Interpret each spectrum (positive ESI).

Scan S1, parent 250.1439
149.0235;999 <C8H5O3+>,148.0395;748 <C8H6NO2+>,85.1012;142 <C6H13+>,205.0978;120,232.1327;89 <C14H18NO2+ (H2O lost)>,194.0496;70,102.1276;68 <C6H16N+>,235.1122;41
-> The ion is C14H20NO3+. (p = 1.00). Eluted at 10.5 min.

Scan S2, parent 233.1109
233.1115;999 <precursor>,151.0327;615 <C7H7N2S+ (C6H10 lost)>
-> C13H17N2S+; most likely C13H16N2S as [M+H]+. No structure assigned. (p = 0.96). Eluted at 10.6 min.
Possible structures for C13H16N2S [M+H]+ (probability): N-Cyclohexyl-1,3-benzothiazol-2-amine, c1ccc2sc(NC3CCCCC3)nc2c1, p=0.33; other, p=0.67

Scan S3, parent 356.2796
356.2808;999 <precursor>,123.1170;610 <C9H15+>,58.0650;548 <C3H8N+>,140.1436;309 <C9H18N+>,81.0698;121 <C6H9+>,217.1438;110 <C11H21O4+>,84.0807;106 <C5H10N+>,139.1121;33 <C9H15O+>,
95.0855;25 <C7H11+>
-> The ion is C20H38NO4+. (p = 1.00). Eluted at 10.6 min.

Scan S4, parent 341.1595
193.0497;999 <C10H9O4+>,279.1230;714 <C15H19O5+ (C2H6O2 lost)>,253.1071;598 <C13H17O5+ (C4H8O2 lost)>,149.0235;408 <C8H5O3+>,255.0864;221 <C12H15O6+ (C5H10O lost)>,163.1120;73 <C11H15O+>,167.0340;47 <C8H7O4+>,257.0836;46,
205.1225;42 <C13H17O2+>
-> C17H25O7+; most likely C17H24O7 as [M+H]+. No structure assigned. (p = 0.96). Eluted at 10.7 min.

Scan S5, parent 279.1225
279.1224;999 <precursor>,193.0497;493 <C10H9O4+ (C5H10O lost)>,149.0235;133 <C8H5O3+>,253.1073;105 <C13H17O5+ (C2H2 lost)>,219.1001;20
-> The ion is C15H19O5+. (p = 0.99). Eluted at 10.7 min.
Possible structures for C15H20O6 [M+H-H2O]+ (probability): CC(C)(CO)COC(=O)c1ccc(C(=O)OCCO)cc1, p=0.16; other, p=0.84

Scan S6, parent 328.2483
158.1177;999 <C8H16NO2+>,176.1282;561 <C8H18NO3+>,140.1071;437 <C8H14NO+>,141.0910;264,328.2490;209 <precursor>,123.0804;165 <C8H11O+>,95.0854;112,98.0964;85,
135.1169;51 <C10H15+>,311.2217;47,310.2381;41 <C18H32NO3+ (H2O lost)>
-> [M+H]+ of C18H33NO4; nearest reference CC(C)CC1NC(=O)CCCCCCCC(C)OC(=O)CC1O, or a close isomer. Eluted at 10.8 min.

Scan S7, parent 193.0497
193.0497;999 <precursor>,149.0234;813 <C8H5O3+ (C2H4O lost)>
-> The ion is C10H9O4+. (p = 0.98). Eluted at 10.8 min.
Possible structures (probability): 4-[(2-hydroxyethoxy)carbonyl]benzoic acid, O=C(O)c1ccc(C(=O)OCCO)cc1 as [M+H-H2O]+, p=0.14; 3,4-dihydro-2,5-benzodioxocine-1,6-dione, O=C1OCCOC(=O)c2ccccc21 as [M+H]+, p=0.09; 3,6-dioxabicyclo[6.3.1]dodeca-1(12),8,10-triene-2,7-dione, O=C1OCCOC(=O)c2cccc1c2 as [M+H]+, p=0.07; 3,6-dioxabicyclo[6.2.2]dodeca-1(10),8,11-triene-2,7-dione, O=C1OCCOC(=O)c2ccc1cc2 as [M+H]+, p=0.05; other, p=0.65

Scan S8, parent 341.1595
193.0498;999 <C10H9O4+>,279.1230;651 <C15H19O5+ (C2H6O2 lost)>,253.1071;528 <C13H17O5+ (C4H8O2 lost)>,149.0235;336 <C8H5O3+>,255.0864;200 <C12H15O6+ (C5H10O lost)>
-> C17H25O7+; most likely C17H24O7 as [M+H]+. No structure assigned. (p = 0.96). Eluted at 10.8 min.

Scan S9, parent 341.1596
193.0499;999 <C10H9O4+>,279.1231;651 <C15H19O5+ (C2H6O2 lost)>,253.1073;519 <C13H17O5+ (C4H8O2 lost)>,149.0236;364 <C8H5O3+>,255.0866;185 <C12H15O6+ (C5H10O lost)>,167.0344;41 <C8H7O4+>
-> C17H25O7+; most likely C17H24O7 as [M+H]+. No structure assigned. Class: Benzene and substituted derivatives. (p = 0.96). Eluted at 10.8 min.

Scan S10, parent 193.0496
193.0500;999 <precursor>,149.0236;788 <C8H5O3+ (C2H4O lost)>
-> The ion is C10H9O4+. (p = 0.98). Eluted at 10.9 min.
Possible structures (probability): 4-[(2-hydroxyethoxy)carbonyl]benzoic acid, O=C(O)c1ccc(C(=O)OCCO)cc1 as [M+H-H2O]+, p=0.14; 3,4-dihydro-2,5-benzodioxocine-1,6-dione, O=C1OCCOC(=O)c2ccccc21 as [M+H]+, p=0.09; 3,6-dioxabicyclo[6.3.1]dodeca-1(12),8,10-triene-2,7-dione, O=C1OCCOC(=O)c2cccc1c2 as [M+H]+, p=0.07; 3,6-dioxabicyclo[6.2.2]dodeca-1(10),8,11-triene-2,7-dione, O=C1OCCOC(=O)c2ccc1cc2 as [M+H]+, p=0.05; other, p=0.65

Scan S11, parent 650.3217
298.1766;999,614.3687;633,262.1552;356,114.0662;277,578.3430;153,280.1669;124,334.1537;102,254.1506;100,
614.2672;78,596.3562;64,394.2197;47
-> No annotation. Eluted at 11.2 min.

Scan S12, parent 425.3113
59.0490;999 <C3H7O+>,117.0910;494 <C6H13O2+>,389.2073;235,193.0497;100,281.1028;80,57.0334;59 <C3H5O+>,115.0752;57 <C6H11O2+>,117.0542;44,
149.0232;43,237.0745;41
-> Formula C21H44O8, ion [M+H]+. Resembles PPG (7) (CC(O)COC(C)COC(C)COC(C)COC(C)COC(C)COC(C)CO) but not peak for peak; possibly an isomer. Eluted at 11.4 min.

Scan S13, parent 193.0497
193.0500;999 <precursor>,149.0235;835 <C8H5O3+ (C2H4O lost)>,133.1012;51,178.0778;48,133.0649;34
-> The ion is C10H9O4+. (p = 0.98). Eluted at 11.4 min.
Possible structures (probability): 4-[(2-hydroxyethoxy)carbonyl]benzoic acid, O=C(O)c1ccc(C(=O)OCCO)cc1 as [M+H-H2O]+, p=0.14; 3,4-dihydro-2,5-benzodioxocine-1,6-dione, O=C1OCCOC(=O)c2ccccc21 as [M+H]+, p=0.09; 3,6-dioxabicyclo[6.3.1]dodeca-1(12),8,10-triene-2,7-dione, O=C1OCCOC(=O)c2cccc1c2 as [M+H]+, p=0.07; 3,6-dioxabicyclo[6.2.2]dodeca-1(10),8,11-triene-2,7-dione, O=C1OCCOC(=O)c2ccc1cc2 as [M+H]+, p=0.05; other, p=0.65

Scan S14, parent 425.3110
59.0490;999 <C3H7O+>,117.0910;404 <C6H13O2+>,281.1023;171,193.0498;171,99.0440;111,237.0757;100,149.0233;60,57.0333;48 <C3H5O+>
-> C21H44O8, [M+H]+: PPG (7) or an isomer (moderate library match). CC(O)COC(C)COC(C)COC(C)COC(C)COC(C)COC(C)CO. Eluted at 11.5 min.

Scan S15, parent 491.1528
375.0690;999 <C16H16NaO9+>,277.0685;370 <C12H14NaO6+>,227.0528;257 <C8H12NaO6+>,393.1522;155 <C18H26NaO8+ (C4H2O3 lost)>,376.0705;51,325.1237;47,375.1469;45,375.0097;44
-> C22H28NaO11+; most likely C22H28O11 as [M+Na]+. No structure assigned. (p = 0.95). Eluted at 11.6 min.

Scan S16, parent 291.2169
57.0334;999 <C3H5O+>,59.0491;579 <C3H7O+>,115.0754;472 <C6H11O2+>,81.0698;246 <C6H9+>,99.0804;197 <C6H11O+>,231.1373;193,157.1229;192 <C9H17O2+>,97.0649;172 <C6H9O+>,
205.1228;170,231.1011;159,117.0914;136 <C6H13O2+>,203.1069;130,217.1236;129,245.1533;123,213.0906;104,213.1280;101,
189.0911;100,217.0866;98
-> C15H31O5+; most likely C15H30O5 as [M+H]+. No structure assigned. (p = 0.92). Eluted at 11.6 min.
Possible structures (probability): C=CCOCC(C)OCC(C)OCC(C)OCC(C)O as [M+H]+, p=0.24; 2-[2-[2-(2-prop-2-enoxypropoxy)propoxy]propoxy]propan-1-ol, C=CCOC(C)COC(C)COC(C)COC(C)CO as [M+H]+, p=0.08; PPG (5), CC(O)COC(C)COC(C)COC(C)COC(C)CO as [M+H-H2O]+, p=0.04; other, p=0.64

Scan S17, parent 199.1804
74.0963;999 <C4H12N+>,199.1806;919 <precursor>,100.0756;529 <C5H10NO+ (C6H13N lost)>,193.0649;61,83.0854;55 <C6H11+>,117.1022;54 <C5H13N2O+ (C6H10 lost)>,187.0543;43
-> C11H23N2O+; most likely C11H22N2O as [M+H]+. No structure assigned. (p = 0.94). Eluted at 11.7 min.
Possible structures for C11H22N2O [M+H]+ (probability): 3-cyclohexyl-1,1-diethylurea, CCN(CC)C(=O)NC1CCCCC1, p=0.20; other, p=0.80

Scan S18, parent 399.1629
295.1158;999 <C13H20NaO6+>,209.0789;676 <C9H14NaO4+>,213.0738;623 <C8H14NaO5+>,399.1625;479 <precursor>,299.1106;446 <C12H20NaO7+>,195.0632;242 <C8H12NaO4+>,99.0074;87 <C4H3O3+>,157.0498;74 <C7H9O4+>,
207.0656;71 <C11H11O4+>,149.0237;52 <C8H5O3+>,323.1503;45,127.0367;44 <C4H8NaO3+>
-> C17H28NaO9+; most likely C17H28O9 as [M+Na]+. No structure assigned. Class: Carboxylic acids and derivatives. (p = 0.98). Eluted at 11.7 min.
Possible structures for C17H28O9 [M+Na]+ (probability): COC(=O)CC(C)OC(=O)CC(C)OC(=O)CC(C)OC(=O)CC(C)O (in silico), p=0.20; other, p=0.80

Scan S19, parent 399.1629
295.1154;999 <C13H20NaO6+>,209.0786;633 <C9H14NaO4+>,213.0735;628 <C8H14NaO5+>,399.1631;471 <precursor>,299.1103;406 <C12H20NaO7+>,207.0654;348 <C11H11O4+>,149.0235;303 <C8H5O3+>,323.1489;263 <C17H23O6+ (H5NaO3 lost)>,
195.0630;206 <C8H12NaO4+>,189.0549;141 <C11H9O3+>,265.1061;70,99.0075;67 <C4H3O3+>,157.0493;57 <C7H9O4+>,247.0968;48 <C14H15O4+>,127.0370;41 <C4H8NaO3+>
-> C17H28NaO9+; most likely C17H28O9 as [M+Na]+. No structure assigned. (p = 0.95). Eluted at 11.8 min.
Possible structures for C17H28O9 [M+Na]+ (probability): COC(=O)CC(C)OC(=O)CC(C)OC(=O)CC(C)OC(=O)CC(C)O (in silico), p=0.20; other, p=0.80

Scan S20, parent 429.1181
149.0235;999 <C8H5O3+>,341.0659;607 <C18H13O7+ (C4H8O2 lost)>,385.0923;588 <C20H17O8+ (C2H4O lost)>,193.0497;483 <C10H9O4+>,359.0766;357 <C18H15O8+ (C4H6O lost)>,429.1172;241 <precursor>,175.0391;111 <C10H7O3+>
-> The ion is C22H21O9+. (p = 0.99). Eluted at 11.9 min.

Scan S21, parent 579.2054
463.1216;999 <C20H24NaO11+>,365.1211;970 <C16H22NaO8+>,227.0529;845 <C8H12NaO6+>,325.1262;337 <C14H22NaO7+>,375.1407;181 <C18H24NaO7+>,464.1256;116,129.0523;92 <C4H10NaO3+>,366.1255;76,
393.1551;64 <C20H25O8+>,255.0856;62 <C12H15O6+>,156.1014;49,491.1638;42
-> C26H36NaO13+; most likely C26H36O13 as [M+Na]+. No structure assigned. (p = 0.97). Eluted at 12.0 min.

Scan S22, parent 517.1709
149.0234;999 <C8H5O3+>,193.0496;618 <C10H9O4+>,385.0921;565 <C20H17O8+>,341.0657;496 <C18H13O7+>,359.0764;298 <C18H15O8+>,429.1180;295 <C22H21O9+ (C4H8O2 lost)>,175.0389;86 <C10H7O3+>,191.0705;63 <C11H11O3+>,
219.0651;63 <C12H11O4+>,133.0286;42 <C8H5O2+>
-> The ion is C26H29O11+. Class: Carboxylic acids and derivatives. (p = 0.95). Eluted at 12.0 min.

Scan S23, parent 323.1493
149.0236;999 <C8H5O3+>,207.0654;488 <C11H11O4+>,189.0549;361 <C11H9O3+>,163.0392;270 <C9H7O3+>,323.1497;217 <precursor>,217.0863;95 <C13H13O3+>,231.1017;91 <C14H15O3+ (C3H8O3 lost)>,249.1112;68,
283.0811;64,291.1231;60 <C16H19O5+ (CH4O lost)>,263.1271;59 <C15H19O4+ (C2H4O2 lost)>,193.0501;52 <C10H9O4+>,245.1170;49 <C15H17O3+ (C2H6O3 lost)>,247.0968;48 <C14H15O4+ (C3H8O2 lost)>,203.1067;47 <C13H15O2+>,221.1165;40 <C13H17O3+>
-> C17H23O6+; most likely C17H22O6 as [M+H]+. No structure assigned. (p = 0.93). Eluted at 12.0 min.

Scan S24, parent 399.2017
149.0235;999 <C8H5O3+>,207.0654;813 <C11H11O4+>,323.1492;600 <C17H23O6+ (C3H8O2 lost)>,189.0548;231 <C11H9O3+>,59.0491;105 <C3H7O+>,99.0075;103 <C4H3O3+>,157.0500;86 <C7H9O4+>,265.1064;64 <C14H17O5+>,
247.0966;63,163.0399;48 <C9H7O3+>
-> C20H31O8+; most likely C20H30O8 as [M+H]+. No structure assigned. (p = 0.92). Eluted at 12.0 min.
Possible structures for C20H30O8 [M+H]+ (probability): bis[2-(2-hydroxypropoxy)propyl] benzene-1,4-dicarboxylate, CC(O)COC(C)COC(=O)c1ccc(C(=O)OCC(C)OCC(C)O)cc1, p=0.21; CC(O)COCC(C)OC(=O)c1ccc(C(=O)OC(C)COCC(C)O)cc1, p=0.08; bis[3-(3-hydroxypropoxy)propyl] benzene-1,4-dicarboxylate, O=C(OCCCOCCCO)c1ccc(C(=O)OCCCOCCCO)cc1, p=0.06; bis[3-(3-hydroxypropoxy)propyl] benzene-1,3-dicarboxylate, O=C(OCCCOCCCO)c1cccc(C(=O)OCCCOCCCO)c1, p=0.05; other, p=0.60

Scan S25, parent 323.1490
149.0237;999 <C8H5O3+>,207.0656;547 <C11H11O4+>,163.0393;476 <C9H7O3+>,189.0551;429 <C11H9O3+>,323.1499;186 <precursor>,283.0817;88,217.0867;57 <C13H13O3+>,193.0497;48 <C10H9O4+>
-> The ion is C17H23O6+. (p = 0.93). Eluted at 12.0 min.

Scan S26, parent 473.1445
149.0235;999 <C8H5O3+>,385.0921;944 <C20H17O8+ (C4H8O2 lost)>,193.0498;757 <C10H9O4+>,341.0659;745 <C18H13O7+>,359.0766;500 <C18H15O8+>,429.1183;421 <C22H21O9+ (C2H4O lost)>,175.0391;133 <C10H7O3+>,473.1469;107 <precursor>,
237.0758;75 <C12H13O5+>,281.1027;68 <C14H17O6+>,219.0651;61 <C12H11O4+>
-> The ion is C24H25O10+. Class: Carboxylic acids and derivatives. (p = 0.96). Eluted at 12.0 min.

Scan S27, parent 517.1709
149.0235;999 <C8H5O3+>,193.0497;631 <C10H9O4+>,385.0924;617 <C20H17O8+>,341.0659;504 <C18H13O7+>,359.0766;305 <C18H15O8+>,429.1186;256 <C22H21O9+ (C4H8O2 lost)>,175.0391;94 <C10H7O3+>,191.0708;56 <C11H11O3+>,
133.0282;56 <C8H5O2+>,219.0659;52 <C12H11O4+>,473.1536;46,171.1168;42 <C13H15+>
-> The ion is C26H29O11+. (p = 0.95). Eluted at 12.1 min.

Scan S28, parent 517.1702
149.0233;999 <C8H5O3+>,193.0496;637 <C10H9O4+>,385.0918;543 <C20H17O8+>,341.0659;534 <C18H13O7+>,359.0763;329 <C18H15O8+>,429.1178;235 <C22H21O9+ (C4H8O2 lost)>,175.0384;93 <C10H7O3+>,191.0702;63 <C11H11O3+>,
219.0647;47 <C12H11O4+>,133.0281;47 <C8H5O2+>
-> C26H29O11+; most likely C26H28O11 as [M+H]+. No structure assigned. (p = 0.90). Eluted at 12.1 min.
Possible structures for C26H28O11 [M+H]+ (probability): O=C1OCCOCCOCCOC(=O)c2ccc(cc2)C(=O)OCCOCCOC(=O)c2ccc1cc2 (in silico), p=0.09; O=C1OCCOCCOCCOCCOC(=O)c2ccc(cc2)C(=O)OCCOC(=O)c2ccc1cc2 (in silico), p=0.03; other, p=0.88

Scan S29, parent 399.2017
149.0235;999 <C8H5O3+>,207.0654;619 <C11H11O4+>,323.1490;616 <C17H23O6+ (C3H8O2 lost)>,189.0548;318 <C11H9O3+>,163.0390;123 <C9H7O3+>,247.0966;88,59.0490;72 <C3H7O+>,323.1146;53,
283.0816;49 <C13H15O7+>,265.1064;45 <C14H17O5+>
-> C20H31O8+; most likely C20H30O8 as [M+H]+. No structure assigned. (p = 0.94). Eluted at 12.2 min.
Possible structures for C20H30O8 [M+H]+ (probability): bis[2-(2-hydroxypropoxy)propyl] benzene-1,4-dicarboxylate, CC(O)COC(C)COC(=O)c1ccc(C(=O)OCC(C)OCC(C)O)cc1, p=0.21; CC(O)COCC(C)OC(=O)c1ccc(C(=O)OC(C)COCC(C)O)cc1, p=0.08; bis[3-(3-hydroxypropoxy)propyl] benzene-1,4-dicarboxylate, O=C(OCCCOCCCO)c1ccc(C(=O)OCCCOCCCO)cc1, p=0.06; bis[3-(3-hydroxypropoxy)propyl] benzene-1,3-dicarboxylate, O=C(OCCCOCCCO)c1cccc(C(=O)OCCCOCCCO)c1, p=0.05; other, p=0.60

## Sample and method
Source given for the study: environmental samples
MS platform: Q Exactive
Preparation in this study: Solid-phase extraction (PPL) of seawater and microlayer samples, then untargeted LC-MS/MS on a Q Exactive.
Material: total organic matter
Extract: solid-phase extraction (PPL)
Setting: seaspray mesocosm
Data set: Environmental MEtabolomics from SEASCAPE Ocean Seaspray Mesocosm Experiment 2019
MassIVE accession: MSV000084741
